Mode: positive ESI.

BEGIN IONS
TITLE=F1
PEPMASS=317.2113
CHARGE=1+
169.1023 23
171.1205 26
175.1136 34
182.1078 21
183.1179 90
185.1333 31
189.1269 163 C13H17O+
197.1351 46
201.1295 56
210.1401 29
211.1490 32
223.1481 317 C17H19+ (loss of C3H10O3)
224.1515 50
225.1629 74 C17H21+ (loss of C3H8O3)
226.1604 29
238.1720 999 C18H22+•
239.1755 264
240.1768 22
253.1957 678 C19H25+ (loss of CH2O2 + H2O)
254.1997 131
255.2031 28
END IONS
C20H29O3+; most likely C20H28O3 as [M+H]+. No structure assigned. Class: Prenol lipids. Confidence 0.99. RT = 330 s.
Possible structures for C20H28O3 [M+H]+ (probability): CC(C)(O)c1ccc2c(c1)CCC1C(C)(C(=O)O)CCCC21C 24%; Majusanic acid E, CC(CO)c1ccc2c(c1)CCC1C(C)(C(=O)O)CCCC21C 4%; CC(C)c1ccc2c(c1)C(O)CC1C(C)(C(=O)O)CCCC21C 4%; other 68%

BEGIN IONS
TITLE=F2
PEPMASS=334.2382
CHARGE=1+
183.1187 109
189.1277 422 C13H17O+
190.1323 126
197.1332 137
201.1269 170 C14H17O+
207.1383 112 C13H19O2+
215.1430 84 C15H19O+
215.1809 201
223.1473 68 C17H19+
225.1624 73
238.1720 372 C18H22+•
239.1754 127
243.1714 126
243.2135 220
253.1948 999 C19H25+ (loss of CH7NO3)
254.1976 219
263.1808 65
271.2083 410
272.2086 74
289.2148 145 C19H29O2+ (loss of CH3NO)
299.1990 286 C20H27O2+ (loss of H2O + NH3)
300.2069 70
END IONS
C20H32NO3+; most likely C20H28O3 as [M+NH4]+. No structure assigned. Confidence 0.96. RT = 331 s

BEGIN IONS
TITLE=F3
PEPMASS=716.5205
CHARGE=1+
184.0761 58 C12H10NO+
208.0963 65 C11H14NO3+
228.1247 59
233.1499 58
237.2236 121
247.2489 58
280.2701 63
311.2518 86
427.2021 71
487.8037 54
540.2771 54
575.5049 999 C37H67O4+
575.7319 65
576.5062 661
576.5897 65
577.5005 64
579.5021 54
593.2451 67
621.8760 63
657.4026 57
677.2628 54
681.3749 61
END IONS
Composition C39H75NO8P+; not identified further. Class: Glycerophospholipids. Confidence 0.99. RT = 352 s

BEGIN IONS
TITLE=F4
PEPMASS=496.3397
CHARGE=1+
184.0735 999 C5H15NO4P+
203.2075 98
216.1522 102
217.1246 193
232.1241 109
246.1595 103
249.1454 94
257.0066 146
279.2500 98
293.2464 107
313.2754 308 C22H35N+•
315.2827 122
334.1067 97
356.8140 167
363.9747 120
367.0164 104
395.2222 109
455.2040 112
460.0097 113
478.3292 115 C24H49NO6P+ (loss of H2O)
493.0325 102
494.2723 137
END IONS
Composition C24H51NO7P+; not identified further. Class: Glycerophospholipids. Confidence 0.97. RT = 386 s

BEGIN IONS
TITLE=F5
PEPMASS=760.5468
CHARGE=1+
175.1489 39
184.0744 50
227.1005 29
247.2460 58
258.1714 31
265.2521 122 C18H33O+
311.2674 32
339.3033 48 C25H39+
340.2897 30
349.2094 32
355.2799 65
367.2797 31
381.3011 48 C23H41O4+
382.3003 48
390.2174 32
390.9473 29
483.3584 41 C28H52O4P+
497.5739 29
594.5001 30
619.5289 999 C39H71O5+
620.5331 578
621.5369 118
END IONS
Composition C41H79NO9P+; not identified further. Class: Glycerophospholipids. Confidence 0.98. RT = 408 s

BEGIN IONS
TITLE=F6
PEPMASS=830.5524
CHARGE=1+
184.0739 999 C5H15NO4P+
185.0772 125
255.0303 75
309.1155 94
315.2397 68
333.2673 117 C21H35NO2+•
364.2144 65
377.1180 80
488.2979 81 C21H47NO9P+
511.3006 97 C24H48O9P+
637.4003 75
672.4137 101
772.4706 89
787.9429 71
795.5161 70 C44H76O10P+ (loss of H2O + NH3)
808.5242 67
812.5308 152
813.5400 92
814.5571 112
827.9623 200
828.9628 142
830.5417 116
END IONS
Composition C44H81NO11P+; not identified further. Confidence 0.91. RT = 425 s

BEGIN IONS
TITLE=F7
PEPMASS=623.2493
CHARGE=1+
351.3011 115
352.2806 107
369.3159 134
501.2187 114 C33H29N2O3+
517.2249 309
529.2181 149 C30H31N3O6+•
531.2212 122 C29H31N4O6+ (loss of C6H4O)
545.2172 888 C33H29N4O4+ (loss of C2H6O3)
546.2229 315
547.2301 207
548.2388 175
555.2073 144
564.2387 153
573.2130 554 C34H29N4O5+ (loss of CH6O2)
574.2100 130
575.2336 113
577.2463 267 C34H33N4O5+ (loss of CH2O2)
591.2260 134 C34H31N4O6+ (loss of CH4O)
605.2393 737 C35H33N4O6+ (loss of H2O)
606.2396 236
607.2514 277
623.2523 999 C35H35N4O7+ (precursor)
END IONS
C35H35N4O7+; most likely C35H34N4O7 as [M+H]+. No structure assigned. Class: Tetrapyrroles and derivatives. Confidence 0.94. RT = 436 s

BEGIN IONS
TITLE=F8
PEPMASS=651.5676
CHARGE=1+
184.0738 63
219.2110 34
237.2229 207
265.2526 43 C18H33O+
305.2935 95 C20H37N2+
306.2882 68
309.2946 43
333.2905 303 C21H37N2O+
334.3025 89
351.3007 999 C21H39N2O2+
352.2879 544 C24H36N2+•
353.2872 107
369.3116 700 C21H41N2O3+
370.3121 118
371.3200 39
387.3217 170 C21H43N2O4+
388.3242 100
397.3426 154 C23H45N2O3+
398.3459 36
550.2522 59
649.4279 73
651.5676 245 C39H75N2O5+ (precursor)
END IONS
C39H75N2O5+; most likely C39H74N2O5 as [M+H]+. No structure assigned. Class: Carboxylic acids and derivatives. Confidence 0.97. RT = 443 s.
Possible structures for C39H74N2O5 [M+H]+ (probability): CCCCCCCCC=CCCCCCCCC(=O)OC(CCCCCCCCCCCCC)CC(=O)NC(CCCN)C(=O)O (in silico) 8%; CCCCCCCCC=CCCCCCCCC(=O)OC(CCCCCCCC)CCCCCCC(=O)NC(CCCN)C(=O)O 7%; other 85%

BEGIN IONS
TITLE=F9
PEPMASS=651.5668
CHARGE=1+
184.0750 38
219.2118 38
237.2230 202
238.2251 44
254.2457 36
265.2522 37
333.2901 225 C21H37N2O+
334.2947 76
351.3002 999 C21H39N2O2+
352.2867 571 C24H36N2+•
353.2867 123
369.3108 808 C21H41N2O3+
370.3149 189
371.3174 42
387.3219 221 C21H43N2O4+
388.3262 39
395.3245 34
397.3445 285
398.3461 90
564.2371 54
633.5502 34
651.5704 193 C39H75N2O5+ (precursor)
END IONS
C39H75N2O5+; most likely C39H74N2O5 as [M+H]+. No structure assigned. Class: Carboxylic acids and derivatives. Confidence 0.98. RT = 469 s.
Possible structures for C39H74N2O5 [M+H]+ (probability): CCCCCCCCC=CCCCCCCCC(=O)OC(CCCCCCCCCCCCC)CC(=O)NC(CCCN)C(=O)O (in silico) 8%; CCCCCCCCC=CCCCCCCCC(=O)OC(CCCCCCCC)CCCCCCC(=O)NC(CCCN)C(=O)O 7%; other 85%

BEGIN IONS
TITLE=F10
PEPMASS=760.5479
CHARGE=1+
184.0743 28
265.2536 78 C18H33O+
308.2952 38
339.2901 95 C21H39O3+
340.2930 27
355.2849 41 C21H39O4+
619.5292 999 C39H71O5+
620.5311 383
621.5359 107
END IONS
Composition C41H79NO9P+; not identified further. Class: Glycerophospholipids. Confidence 0.98. RT = 476 s

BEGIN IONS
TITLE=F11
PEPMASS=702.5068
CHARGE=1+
184.0737 113 C5H15NO4P+
216.0701 118
237.2231 119
280.2617 104
294.2792 117 C19H36NO+
341.0180 95
377.3257 112 C21H45O5+
386.3165 228
391.2925 103
430.3014 118
549.4907 567
550.4872 236
561.4879 999 C36H65O4+
562.4865 521
563.5286 173
564.4993 121 C35H66NO4+
613.2697 117
614.1874 125
614.3110 111
615.1880 125
695.4899 107
699.5790 143
END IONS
Composition C38H73NO8P+; not identified further. Class: Glycerophospholipids. Confidence 0.98. RT = 510 s

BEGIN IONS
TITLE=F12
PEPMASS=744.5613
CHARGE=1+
195.0050 229
231.2125 93
247.2400 101
257.2277 316
272.2587 800 C16H34NO2+
274.2515 435 C19H32N+
275.2391 445
276.2389 98
280.2647 171
292.2642 411 C19H34NO+
293.2632 148
310.2715 358
336.2909 174 C21H38NO2+
355.2870 95
382.3361 131
395.3169 171 C24H43O4+
546.4871 459 C35H64NO3+
547.4926 136
564.5050 174
575.5049 506
605.5139 999 C38H69O5+
606.5244 188
END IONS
Composition C41H78NO10+; not identified further. Class: Sphingolipids. Confidence 0.91. RT = 519 s

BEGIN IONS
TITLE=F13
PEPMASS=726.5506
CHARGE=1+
184.0747 205 C12H10NO+
203.1747 132
217.1952 113 C16H25+
231.2145 102
245.2275 407
257.2263 315 C19H29+
272.2580 321 C16H34NO2+
274.2520 999 C19H32N+
275.2382 618
292.2608 384
333.2498 97
441.3251 97
528.4760 226 C35H62NO2+
535.4758 222
546.4931 282
551.5032 363 C35H67O4+
552.5087 193
571.4781 172
575.5019 591 C37H67O4+
587.5021 168 C38H67O4+
691.4583 124
723.4805 104
END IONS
Composition C41H76NO9+; not identified further. Class: Sphingolipids. Confidence 0.98. RT = 523 s

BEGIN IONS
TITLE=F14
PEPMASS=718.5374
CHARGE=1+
233.2280 31
237.2193 34
239.2388 37
251.2401 24
280.2625 34
313.2717 29
549.4820 65
563.5025 999 C36H67O4+
564.5068 379
565.5128 63
575.5056 452 C37H67O4+
576.5058 211
577.5131 130
578.5255 49 C33H73NO4P+
715.5413 21
718.5368 22 C39H77NO8P+ (precursor)
END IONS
Composition C39H77NO8P+; not identified further. Class: Glycerophospholipids. Confidence 0.99. RT = 576 s

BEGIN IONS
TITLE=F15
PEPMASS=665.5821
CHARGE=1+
217.1247 45
237.2208 47 C16H29O+
303.1763 66
305.2924 39
333.2878 134
333.3203 45
334.2923 114
335.3050 39
339.1682 38
351.3031 999 C26H39+
352.2923 321
353.2843 91 C25H37O+
369.3117 501 C21H41N2O3+
370.3088 180
387.3263 279
388.3263 95
399.2125 39
401.3872 45 C27H49N2+
411.3607 115
412.3643 43
663.5681 40
665.5822 170 C40H77N2O5+ (precursor)
END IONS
C40H77N2O5+; most likely C40H76N2O5 as [M+H]+. No structure assigned. Class: Carboxylic acids and derivatives. Confidence 0.94. RT = 697 s.
Possible structures for C40H76N2O5 [M+H]+ (probability): CCCCCCCCCCCCCC(CC(=O)NC(CCCN)C(=O)O)OC(=O)CCCCCCCCCC1CC1CCCCCC 21%; CCCCCCCCCC=CCCCCCCCC(=O)OC(CCCCCCCC)CCCCCCC(=O)NC(CCCN)C(=O)O 18%; other 61%

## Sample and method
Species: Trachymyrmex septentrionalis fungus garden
MS platform: maXis
Sample: material: fungus garden; method: C18 reversed phase, ESI, maXis Q-TOF; extract: dichloromethane/methanol
Data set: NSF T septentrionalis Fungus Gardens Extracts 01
